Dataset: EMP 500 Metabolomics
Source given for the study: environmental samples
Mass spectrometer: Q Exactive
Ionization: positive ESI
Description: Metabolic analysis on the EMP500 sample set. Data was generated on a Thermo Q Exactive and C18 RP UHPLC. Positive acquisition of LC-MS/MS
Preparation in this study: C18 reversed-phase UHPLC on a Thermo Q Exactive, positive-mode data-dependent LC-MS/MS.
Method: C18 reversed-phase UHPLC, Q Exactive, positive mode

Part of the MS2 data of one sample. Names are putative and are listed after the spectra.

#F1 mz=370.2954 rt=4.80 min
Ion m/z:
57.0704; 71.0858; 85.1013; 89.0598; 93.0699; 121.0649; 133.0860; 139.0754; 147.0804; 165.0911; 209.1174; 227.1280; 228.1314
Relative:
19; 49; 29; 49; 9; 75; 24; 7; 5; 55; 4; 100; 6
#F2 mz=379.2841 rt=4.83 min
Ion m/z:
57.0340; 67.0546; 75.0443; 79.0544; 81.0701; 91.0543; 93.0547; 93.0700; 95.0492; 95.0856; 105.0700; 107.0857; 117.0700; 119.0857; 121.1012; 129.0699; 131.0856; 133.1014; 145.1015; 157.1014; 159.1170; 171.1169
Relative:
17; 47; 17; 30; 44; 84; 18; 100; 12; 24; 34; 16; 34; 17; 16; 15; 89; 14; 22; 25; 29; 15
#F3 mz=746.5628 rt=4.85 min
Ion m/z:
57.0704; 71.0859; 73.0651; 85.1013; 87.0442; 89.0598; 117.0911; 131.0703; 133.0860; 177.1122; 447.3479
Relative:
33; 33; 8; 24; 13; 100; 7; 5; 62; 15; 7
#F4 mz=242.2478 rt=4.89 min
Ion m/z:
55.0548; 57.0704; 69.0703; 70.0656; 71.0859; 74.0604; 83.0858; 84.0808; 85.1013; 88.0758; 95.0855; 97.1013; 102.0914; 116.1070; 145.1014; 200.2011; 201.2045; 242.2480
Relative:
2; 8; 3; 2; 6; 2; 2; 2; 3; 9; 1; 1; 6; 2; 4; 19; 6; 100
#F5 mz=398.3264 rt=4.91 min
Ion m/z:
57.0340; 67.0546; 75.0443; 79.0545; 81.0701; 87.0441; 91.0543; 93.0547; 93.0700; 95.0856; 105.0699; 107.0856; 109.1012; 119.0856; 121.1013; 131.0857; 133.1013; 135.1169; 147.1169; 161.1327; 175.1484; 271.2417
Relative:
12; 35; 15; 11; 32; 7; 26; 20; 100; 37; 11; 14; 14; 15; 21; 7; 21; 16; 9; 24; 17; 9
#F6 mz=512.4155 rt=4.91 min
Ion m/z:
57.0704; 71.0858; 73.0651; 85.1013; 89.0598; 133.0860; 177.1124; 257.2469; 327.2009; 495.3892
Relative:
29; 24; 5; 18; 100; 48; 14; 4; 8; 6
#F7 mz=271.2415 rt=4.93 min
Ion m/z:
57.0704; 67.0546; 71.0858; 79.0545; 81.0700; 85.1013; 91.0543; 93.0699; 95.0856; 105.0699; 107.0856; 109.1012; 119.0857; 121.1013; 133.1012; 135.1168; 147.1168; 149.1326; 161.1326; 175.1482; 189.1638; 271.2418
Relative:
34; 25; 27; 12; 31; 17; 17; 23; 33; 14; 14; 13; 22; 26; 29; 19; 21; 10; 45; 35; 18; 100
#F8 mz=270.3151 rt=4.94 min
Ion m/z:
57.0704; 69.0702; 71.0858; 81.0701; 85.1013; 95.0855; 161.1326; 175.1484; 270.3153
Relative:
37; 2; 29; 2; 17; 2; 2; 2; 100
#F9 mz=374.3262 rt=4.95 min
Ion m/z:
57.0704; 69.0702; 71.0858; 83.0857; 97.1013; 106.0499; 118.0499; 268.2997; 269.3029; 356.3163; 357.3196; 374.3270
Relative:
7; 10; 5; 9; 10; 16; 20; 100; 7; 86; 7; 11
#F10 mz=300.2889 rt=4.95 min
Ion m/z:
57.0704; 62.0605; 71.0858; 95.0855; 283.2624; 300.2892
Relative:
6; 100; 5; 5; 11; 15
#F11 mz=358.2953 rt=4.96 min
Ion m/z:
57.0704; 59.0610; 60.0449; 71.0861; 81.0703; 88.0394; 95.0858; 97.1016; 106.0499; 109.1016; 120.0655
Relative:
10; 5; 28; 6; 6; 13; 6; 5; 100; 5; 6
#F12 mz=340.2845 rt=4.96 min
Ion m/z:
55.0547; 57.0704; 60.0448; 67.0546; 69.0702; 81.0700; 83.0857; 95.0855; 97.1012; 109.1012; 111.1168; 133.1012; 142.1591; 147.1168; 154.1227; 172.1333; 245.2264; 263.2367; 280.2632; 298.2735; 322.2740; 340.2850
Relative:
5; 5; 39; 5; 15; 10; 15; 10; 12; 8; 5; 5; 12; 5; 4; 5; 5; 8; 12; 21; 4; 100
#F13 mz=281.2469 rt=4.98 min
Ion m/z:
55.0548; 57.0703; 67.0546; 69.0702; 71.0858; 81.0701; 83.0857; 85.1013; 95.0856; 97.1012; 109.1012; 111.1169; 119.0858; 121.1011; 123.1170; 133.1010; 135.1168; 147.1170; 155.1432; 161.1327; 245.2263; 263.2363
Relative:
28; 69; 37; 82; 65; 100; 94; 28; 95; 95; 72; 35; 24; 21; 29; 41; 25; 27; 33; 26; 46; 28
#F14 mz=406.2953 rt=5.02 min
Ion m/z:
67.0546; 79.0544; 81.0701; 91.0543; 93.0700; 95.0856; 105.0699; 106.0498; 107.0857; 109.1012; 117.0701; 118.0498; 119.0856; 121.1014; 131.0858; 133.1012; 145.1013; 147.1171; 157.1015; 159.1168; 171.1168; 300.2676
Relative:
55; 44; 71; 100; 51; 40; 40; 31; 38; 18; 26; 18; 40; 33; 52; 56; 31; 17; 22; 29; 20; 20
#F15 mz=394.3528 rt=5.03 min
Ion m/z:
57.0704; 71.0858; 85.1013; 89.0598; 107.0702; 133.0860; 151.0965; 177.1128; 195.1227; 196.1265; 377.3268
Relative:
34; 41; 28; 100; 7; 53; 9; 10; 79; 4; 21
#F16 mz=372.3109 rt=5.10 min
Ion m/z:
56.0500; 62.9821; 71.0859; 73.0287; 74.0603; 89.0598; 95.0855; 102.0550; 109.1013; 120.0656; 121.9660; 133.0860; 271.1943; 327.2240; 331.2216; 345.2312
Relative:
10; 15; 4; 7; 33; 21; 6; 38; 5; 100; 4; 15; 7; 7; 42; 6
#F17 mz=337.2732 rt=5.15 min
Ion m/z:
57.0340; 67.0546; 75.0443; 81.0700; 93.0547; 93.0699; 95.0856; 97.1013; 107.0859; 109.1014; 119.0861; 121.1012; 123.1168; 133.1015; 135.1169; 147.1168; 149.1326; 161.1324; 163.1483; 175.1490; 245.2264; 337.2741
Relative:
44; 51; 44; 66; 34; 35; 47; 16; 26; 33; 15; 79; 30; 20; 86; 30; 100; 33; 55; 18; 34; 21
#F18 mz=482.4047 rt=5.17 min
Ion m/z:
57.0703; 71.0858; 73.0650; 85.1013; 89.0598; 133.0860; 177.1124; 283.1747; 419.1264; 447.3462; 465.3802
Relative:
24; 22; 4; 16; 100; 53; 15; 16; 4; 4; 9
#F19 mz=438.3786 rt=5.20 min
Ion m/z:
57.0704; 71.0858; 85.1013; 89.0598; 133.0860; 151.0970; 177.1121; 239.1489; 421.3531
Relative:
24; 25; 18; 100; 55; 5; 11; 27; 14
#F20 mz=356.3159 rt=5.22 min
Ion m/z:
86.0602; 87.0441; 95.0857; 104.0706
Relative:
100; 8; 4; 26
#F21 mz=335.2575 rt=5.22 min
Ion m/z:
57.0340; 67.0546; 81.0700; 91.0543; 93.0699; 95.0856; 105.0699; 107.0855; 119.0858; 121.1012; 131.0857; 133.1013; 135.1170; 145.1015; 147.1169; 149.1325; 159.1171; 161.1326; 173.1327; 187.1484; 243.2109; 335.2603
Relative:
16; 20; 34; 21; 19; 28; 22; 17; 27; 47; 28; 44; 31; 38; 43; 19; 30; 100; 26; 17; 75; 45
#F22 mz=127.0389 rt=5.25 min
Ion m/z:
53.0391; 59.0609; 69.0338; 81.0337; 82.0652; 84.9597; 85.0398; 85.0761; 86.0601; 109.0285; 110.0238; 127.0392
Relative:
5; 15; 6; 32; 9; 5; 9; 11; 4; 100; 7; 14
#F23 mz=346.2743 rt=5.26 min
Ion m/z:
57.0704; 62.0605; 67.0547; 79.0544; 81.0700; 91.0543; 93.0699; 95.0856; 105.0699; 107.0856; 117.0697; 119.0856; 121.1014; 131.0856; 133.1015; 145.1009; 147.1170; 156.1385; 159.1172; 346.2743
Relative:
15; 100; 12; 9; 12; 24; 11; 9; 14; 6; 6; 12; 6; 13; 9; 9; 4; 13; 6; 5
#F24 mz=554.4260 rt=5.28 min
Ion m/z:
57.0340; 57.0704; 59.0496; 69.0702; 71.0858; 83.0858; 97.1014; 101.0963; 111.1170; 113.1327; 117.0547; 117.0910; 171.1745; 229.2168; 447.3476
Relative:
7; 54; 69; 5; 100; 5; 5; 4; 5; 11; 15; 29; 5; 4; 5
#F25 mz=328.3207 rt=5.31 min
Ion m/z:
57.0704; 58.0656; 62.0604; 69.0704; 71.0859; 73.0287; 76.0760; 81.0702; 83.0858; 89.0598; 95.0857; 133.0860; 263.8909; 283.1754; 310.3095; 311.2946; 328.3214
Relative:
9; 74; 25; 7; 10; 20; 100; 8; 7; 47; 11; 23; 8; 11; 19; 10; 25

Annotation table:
F1 (370.2954): Likely formula C21H36O4 ([M+NH4]+, ion C21H40NO4+). Likely class: Phenol ethers. Confidence 0.97.
Peaks:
227.1280 C12H19O4+
165.0911 C10H13O2+
147.0804 C10H11O+
139.0754 C8H11O2+
121.0649 C8H9O+
93.0699 C7H9+
85.1013 C6H13+
71.0858 C5H11+
57.0704 C4H9+
Structure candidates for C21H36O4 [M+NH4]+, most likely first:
CCCCCCC(C)(C)c1ccc(OCCOCCOCCO)cc1: 0.29
none of these: 0.71
F2 (379.2841): Composition C23H39O4+; not identified further. Confidence 1.00.
Peaks:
171.1169 C13H15+
159.1170 C12H15+
157.1014 C12H13+
145.1015 C11H13+
133.1014 C10H13+
131.0856 C10H11+
129.0699 C10H9+
121.1012 C9H13+
119.0857 C9H11+
117.0700 C9H9+
107.0857 C8H11+
105.0700 C8H9+
95.0856 C7H11+
95.0492 C6H7O+
93.0700 C7H9+
93.0547 C3H9O3+
91.0543 C7H7+
81.0701 C6H9+
79.0544 C6H7+
75.0443 C3H7O2+
67.0546 C5H7+
57.0340 C3H5O+
F3 (746.5628): Likely formula C37H76O13 ([M+NH4]+, ion C37H80NO13+). Likely class: Organooxygen compounds. Confidence 0.98.
Peaks:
177.1122 C8H17O4+
133.0860 C6H13O3+
131.0703 C6H11O3+
117.0911 C6H13O2+
89.0598 C4H9O2+
87.0442 C4H7O2+
85.1013 C6H13+
73.0651 C4H9O+
71.0859 C5H11+
57.0704 C4H9+
Structure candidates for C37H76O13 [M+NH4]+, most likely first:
CCCCCCCCCCCCCOCCOCCOCCOCCOCCOCCOCCOCCOCCOCCOCCOCCO: 0.30
CC(C)CCCCCCCCCCOCCOCCOCCOCCOCCOCCOCCOCCOCCOCCOCCOCCO: 0.06
none of these: 0.64
F4 (242.2478): Likely formula C15H31NO ([M+H]+, ion C15H32NO+). Likely class: Fatty Acyls. Confidence 0.99.
Peaks:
242.2480 C15H32NO+ (precursor)
200.2011 C12H26NO+ loss of C3H6
116.1070 C6H14NO+
102.0914 C5H12NO+
97.1013 C7H13+
95.0855 C7H11+
88.0758 C4H10NO+
85.1013 C6H13+
84.0808 C5H10N+
83.0858 C6H11+
74.0604 C3H8NO+
71.0859 C5H11+
70.0656 C4H8N+
69.0703 C5H9+
57.0704 C4H9+
55.0548 C4H7+
F5 (398.3264): Likely formula C23H40O4 ([M+NH4]+, ion C23H44NO4+).
Peaks:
271.2417 C20H31+
175.1484 C13H19+
161.1327 C12H17+
147.1169 C11H15+
135.1169 C10H15+
133.1013 C10H13+
131.0857 C10H11+
121.1013 C9H13+
119.0856 C9H11+
109.1012 C8H13+
107.0856 C8H11+
105.0699 C8H9+
95.0856 C7H11+
93.0700 C7H9+
93.0547 C3H9O3+
91.0543 C7H7+
87.0441 C4H7O2+
81.0701 C6H9+
79.0545 C6H7+
75.0443 C3H7O2+
67.0546 C5H7+
57.0340 C3H5O+
Structure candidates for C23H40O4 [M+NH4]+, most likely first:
CCCCCC=CCC=CCC=CCC=CCCC(O)COCC(O)CO: 0.31
Persin, CCCCCC=CCC=CCCCCCCCC(=O)CC(O)COC(C)=O: 0.03
none of these: 0.66
F6 (512.4155): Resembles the [M+NH4]+ spectrum of Polidocanol (CCCCCCCCCCCCOCCOCCOCCOCCOCCOCCOCCOCCOCCO, m/z 600.4681); the precursor differs by -C4H8O2. Likely C26H54O8, observed as [M+NH4]+.
Peaks:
495.3892 C26H55O8+ loss of NH3
327.2009 C14H31O8+
257.2469 C16H33O2+
177.1124 C8H17O4+
133.0860 C6H13O3+
89.0598 C4H9O2+
85.1013 C6H13+
73.0651 C4H9O+
71.0858 C5H11+
57.0704 C4H9+
F7 (271.2415): Composition C20H31+; not identified further.
Peaks:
271.2418 C20H31+ (precursor)
189.1638 C14H21+ loss of C6H10
175.1482 C13H19+ loss of C7H12
161.1326 C12H17+
149.1326 C11H17+
147.1168 C11H15+
135.1168 C10H15+
133.1012 C10H13+
121.1013 C9H13+
119.0857 C9H11+
109.1012 C8H13+
107.0856 C8H11+
105.0699 C8H9+
95.0856 C7H11+
93.0699 C7H9+
91.0543 C7H7+
85.1013 C6H13+
81.0700 C6H9+
79.0545 C6H7+
71.0858 C5H11+
67.0546 C5H7+
57.0704 C4H9+
F8 (270.3151): Composition C18H40N+; not identified further. Likely class: Organonitrogen compounds.
Peaks:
270.3153 C18H40N+ (precursor)
85.1013 C6H13+
71.0858 C5H11+
69.0702 C5H9+
57.0704 C4H9+
F9 (374.3262): Likely formula C21H43NO4 ([M+H]+, ion C21H44NO4+). Confidence 0.99.
Peaks:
374.3270 C21H44NO4+ (precursor)
356.3163 C21H42NO3+ loss of H2O
268.2997 C18H38N+
118.0499 C4H8NO3+
106.0499 C3H8NO3+
97.1013 C7H13+
83.0857 C6H11+
71.0858 C5H11+
69.0702 C5H9+
57.0704 C4H9+
F10 (300.2889): Palmitoylethanolamide, C18H37NO2, [M+H]+, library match (level 2). SMILES CCCCCCCCCCCCCCCC(=O)NCCO The spectrum does not place double bonds or branches. Belongs to Organic acids and derivatives / Carboximidic acids and derivatives.
Peaks:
300.2892 C18H38NO2+ (precursor)
283.2624 C18H35O2+ loss of NH3
95.0855 C7H11+
71.0858 C5H11+
62.0605 C2H8NO+
57.0704 C4H9+
F11 (358.2953): Composition C20H40NO4+; not identified further. Likely class: Carboxylic acids and derivatives. Confidence 1.00.
Peaks:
120.0655 C4H10NO3+
109.1016 C8H13+
106.0499 C3H8NO3+
97.1016 C7H13+
95.0858 C7H11+
88.0394 C3H6NO2+
81.0703 C6H9+
71.0861 C5H11+
60.0449 C2H6NO+
57.0704 C4H9+
F12 (340.2845): Likely formula C20H37NO3 ([M+H]+, ion C20H38NO3+).
Peaks:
340.2850 C20H38NO3+ (precursor)
322.2740 C20H36NO2+ loss of H2O
298.2735 C18H36NO2+ loss of C2H2O
280.2632 C18H34NO+ loss of C2H4O2
263.2367 C18H31O+ loss of C2H7NO2
245.2264 C18H29+ loss of C2H9NO3
172.1333 C9H18NO2+
154.1227 C9H16NO+
147.1168 C11H15+
142.1591 C9H20N+
133.1012 C10H13+
111.1168 C8H15+
109.1012 C8H13+
97.1012 C7H13+
95.0855 C7H11+
83.0857 C6H11+
81.0700 C6H9+
69.0702 C5H9+
67.0546 C5H7+
60.0448 C2H6NO+
57.0704 C4H9+
55.0547 C4H7+
F13 (281.2469): Composition C18H33O2+; not identified further. Likely class: Fatty Acyls. Confidence 1.00.
Peaks:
263.2363 C18H31O+ loss of H2O
245.2263 C18H29+ loss of 2 H2O
155.1432 C10H19O+
147.1170 C11H15+
135.1168 C10H15+
133.1010 C10H13+
123.1170 C9H15+
121.1011 C9H13+
119.0858 C9H11+
111.1169 C8H15+
109.1012 C8H13+
97.1012 C7H13+
95.0856 C7H11+
85.1013 C6H13+
83.0857 C6H11+
81.0701 C6H9+
71.0858 C5H11+
69.0702 C5H9+
67.0546 C5H7+
57.0703 C4H9+
55.0548 C4H7+
F14 (406.2953): Composition C24H40NO4+; not identified further. Confidence 1.00.
Peaks:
300.2676 C21H34N+
171.1168 C13H15+
159.1168 C12H15+
157.1015 C12H13+
147.1171 C11H15+
145.1013 C11H13+
133.1012 C10H13+
131.0858 C10H11+
121.1014 C9H13+
119.0856 C9H11+
117.0701 C9H9+
109.1012 C8H13+
107.0857 C8H11+
105.0699 C8H9+
95.0856 C7H11+
93.0700 C7H9+
91.0543 C7H7+
81.0701 C6H9+
79.0544 C6H7+
67.0546 C5H7+
F15 (394.3528): Likely formula C21H44O5 ([M+NH4]+, ion C21H48NO5+). Likely class: Organooxygen compounds.
Peaks:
377.3268 C21H45O5+ loss of NH3
195.1227 C8H19O5+
151.0965 C6H15O4+
107.0702 C4H11O3+
85.1013 C6H13+
71.0858 C5H11+
57.0704 C4H9+
Structure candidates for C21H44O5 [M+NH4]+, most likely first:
2-[2-[2-(2-tridecoxyethoxy)ethoxy]ethoxy]ethanol, CCCCCCCCCCCCCOCCOCCOCCOCCO: 0.30
2-[2-[2-[2-(11-methyldodecoxy)ethoxy]ethoxy]ethoxy]ethanol, CC(C)CCCCCCCCCCOCCOCCOCCOCCO: 0.05
none of these: 0.65
F16 (372.3109): Composition C21H42NO4+; not identified further. Likely class: Carboxylic acids and derivatives. Confidence 1.00.
Peaks:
120.0656 C4H10NO3+
109.1013 C8H13+
102.0550 C4H8NO2+
95.0855 C7H11+
74.0603 C3H8NO+
73.0287 C3H5O2+
71.0859 C5H11+
56.0500 C3H6N+
F17 (337.2732): Composition C21H37O3+; not identified further.
Peaks:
337.2741 C21H37O3+ (precursor)
245.2264 C18H29+ loss of C3H8O3
175.1490 C13H19+
163.1483 C12H19+
161.1324 C12H17+
149.1326 C11H17+
147.1168 C11H15+
135.1169 C10H15+
133.1015 C10H13+
123.1168 C9H15+
121.1012 C9H13+
119.0861 C9H11+
109.1014 C8H13+
107.0859 C8H11+
97.1013 C7H13+
95.0856 C7H11+
93.0699 C7H9+
93.0547 C3H9O3+
81.0700 C6H9+
75.0443 C3H7O2+
67.0546 C5H7+
57.0340 C3H5O+
F18 (482.4047): Likely formula C25H52O7 ([M+NH4]+, ion C25H56NO7+). Likely class: Organooxygen compounds. Confidence 0.99.
Peaks:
465.3802 C25H53O7+ loss of NH3
283.1747 C12H27O7+
85.1013 C6H13+
73.0650 C4H9O+
71.0858 C5H11+
57.0703 C4H9+
Structure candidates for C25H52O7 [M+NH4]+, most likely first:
CCCCCCCCCCCCCOCCOCCOCCOCCOCCOCCO: 0.30
CC(C)CCCCCCCCCCOCCOCCOCCOCCOCCOCCO: 0.11
none of these: 0.59
F19 (438.3786): Likely formula C23H48O6 ([M+NH4]+, ion C23H52NO6+). Likely class: Organooxygen compounds.
Peaks:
421.3531 C23H49O6+ loss of NH3
239.1489 C10H23O6+
151.0970 C6H15O4+
85.1013 C6H13+
71.0858 C5H11+
57.0704 C4H9+
Structure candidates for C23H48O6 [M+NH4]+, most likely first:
2-[2-[2-[2-(2-tridecoxyethoxy)ethoxy]ethoxy]ethoxy]ethanol, CCCCCCCCCCCCCOCCOCCOCCOCCOCCO: 0.30
none of these: 0.70
F20 (356.3159): Likely formula C21H41NO3 ([M+H]+, ion C21H42NO3+). Likely class: Fatty Acyls. Confidence 0.98.
Peaks:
104.0706 C4H10NO2+
95.0857 C7H11+
87.0441 C4H7O2+
86.0602 C4H8NO+
F21 (335.2575): Composition C21H35O3+; not identified further.
Peaks:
335.2603 C21H35O3+ (precursor)
243.2109 C18H27+ loss of C3H8O3
187.1484 C14H19+
173.1327 C13H17+
161.1326 C12H17+
159.1171 C12H15+
149.1325 C11H17+
147.1169 C11H15+
145.1015 C11H13+
135.1170 C10H15+
133.1013 C10H13+
131.0857 C10H11+
121.1012 C9H13+
119.0858 C9H11+
107.0855 C8H11+
105.0699 C8H9+
95.0856 C7H11+
93.0699 C7H9+
91.0543 C7H7+
81.0700 C6H9+
67.0546 C5H7+
57.0340 C3H5O+
F22 (127.0389): Composition C6H7O3+; not identified further.
Peaks:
127.0392 C6H7O3+ (precursor)
109.0285 C6H5O2+ loss of H2O
81.0337 C5H5O+ loss of CH2O2
69.0338 C4H5O+ loss of C2H2O2
53.0391 C4H5+ loss of C2H2O3
F23 (346.2743): Lipid: NAE 20:5 (C22H35NO2, [M+H]+). The chain is known only by its carbons and double bonds.
Peaks:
346.2743 C22H36NO2+ (precursor)
159.1172 C12H15+
156.1385 C9H18NO+
147.1170 C11H15+
145.1009 C11H13+
133.1015 C10H13+
131.0856 C10H11+
121.1014 C9H13+
119.0856 C9H11+
117.0697 C9H9+
107.0856 C8H11+
105.0699 C8H9+
95.0856 C7H11+
93.0699 C7H9+
91.0543 C7H7+
81.0700 C6H9+
79.0544 C6H7+
67.0547 C5H7+
62.0605 C2H8NO+
57.0704 C4H9+
F24 (554.4260): Likely formula C28H56O9 ([M+NH4]+, ion C28H60NO9+). Confidence 0.99.
Peaks:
229.2168 C14H29O2+
171.1745 C11H23O+
117.0910 C6H13O2+
117.0547 C5H9O3+
113.1327 C8H17+
111.1170 C8H15+
101.0963 C6H13O+
97.1014 C7H13+
83.0858 C6H11+
71.0858 C5H11+
69.0702 C5H9+
59.0496 C3H7O+
57.0704 C4H9+
57.0340 C3H5O+
F25 (328.3207): Likely formula C20H41NO2 ([M+H]+, ion C20H42NO2+). Likely class: Fatty Acyls. Confidence 0.92.
Peaks:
328.3214 C20H42NO2+ (precursor)
311.2946 C20H39O2+ loss of NH3
310.3095 C20H40NO+ loss of H2O
95.0857 C7H11+
83.0858 C6H11+
81.0702 C6H9+
76.0760 C3H10NO+
73.0287 C3H5O2+
71.0859 C5H11+
69.0704 C5H9+
62.0604 C2H8NO+
58.0656 C3H8N+
57.0704 C4H9+
Structure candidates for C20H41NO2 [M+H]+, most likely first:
N-(2-hydroxypropyl)heptadecanamide, CCCCCCCCCCCCCCCCC(=O)NCC(C)O: 0.28
CCCCCCCCCCCCCCCCC(=O)N(C)CCO (in silico): 0.06
none of these: 0.66
